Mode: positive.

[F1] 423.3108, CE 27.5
# MAJOR, > 10 %
423.3108 [C25H43O5+ (precursor)] 179.1432 [C12H19O+] 331.2634 [C22H35O2+ (loss of C3H8O3)] 123.0808 [C8H11O+] 109.0652 [C7H9O+] 81.0706 [C6H9+] 95.0861 [C7H11+] 67.0551 [C5H7+]
# MINOR, ≤ 10 %
93.0705 [C7H9+] 79.0550 [C6H7+] 107.0860 [C8H11+] 97.0290 [C5H5O2+] 121.1016 [C9H13+] 349.2734 [C22H37O3+ (loss of C3H6O2)]
C25H43O5+; most likely C25H42O5 as [M+H]+. No structure assigned. Confidence 0.83.
Candidates for C25H42O5 [M+H]+, with the chance of each: CCCCCc1oc(C=CCCCCCCCCC(=O)OCC(O)CO)c(C)c1C (in silico) 16%; not listed 84%

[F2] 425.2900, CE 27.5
# MAJOR, > 10 %
81.0706 [C6H9+] 95.0861 [C7H11+] 67.0551 [C5H7+] 93.0705 [C7H9+] 107.0860 [C8H11+] 105.0704 [C8H9+] 79.0550 [C6H7+] 91.0549 [C7H7+] 81.0342 [C5H5O+] 119.0859 [C9H11+] 109.1016 [C8H13+] 69.0707 [C5H9+] 121.1014 [C9H13+] 133.1015 [C10H13+]
Composition C24H41O6+; not identified further. Confidence 1.00.

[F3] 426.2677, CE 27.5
# MAJOR, > 10 %
166.0535 [C5H12NO3S+] 74.0245 [C2H4NO2+] 362.2693 [C22H36NO3+ (loss of CH4OS)] 56.0504 [C3H6N+] 75.0271 149.0270 [C5H9O3S+] 102.0555 [C4H8NO2+]
# MINOR, ≤ 10 %
81.0707 [C6H9+] 67.0551 [C5H7+] 316.2643 [C21H34NO+ (loss of C2H6O3S)] 95.0862 [C7H11+] 93.0706 [C7H9+] 79.0550 [C6H7+] 74.0609 [C3H8NO+]
C23H40NO4S+; most likely C23H39NO4S as [M+H]+. No structure assigned. Likely class: Carboxylic acids and derivatives. Confidence 0.98.

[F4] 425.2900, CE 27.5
# MAJOR, > 10 %
81.0706 [C6H9+] 67.0551 [C5H7+] 97.0290 [C5H5O2+] 95.0861 [C7H11+] 93.0705 [C7H9+] 91.0548 [C7H7+] 79.0549 [C6H7+] 99.0447 [C5H7O2+] 69.0707 [C5H9+] 81.0342 [C5H5O+] 109.1014 [C8H13+] 105.0704 [C8H9+] 55.0552 [C4H7+] 69.0344 [C4H5O+]
Composition C24H41O6+; not identified further. Confidence 1.00.

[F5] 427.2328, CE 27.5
# MAJOR, > 10 %
121.1015 [C9H13+] 189.1639 [C14H21+] 119.0859 [C9H11+] 105.0703 [C8H9+] 81.0706 [C6H9+] 133.1013 [C10H13+] 107.0860 [C8H11+] 95.0861 [C7H11+] 161.1325 [C12H17+] 217.1588 [C15H21O+] 93.0705 [C7H9+] 135.1171 [C10H15+] 159.1170 [C12H15+] 123.0806 [C8H11O+]
C22H35O8+; most likely C22H34O8 as [M+H]+. No structure assigned. Confidence 0.81.

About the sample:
Organism listed for the study: Bassia scoparia
Mass spectrometer: Q Exactive
Title: Reference metabolome of Bassia scoparia, several tissues, redundant spectra removed
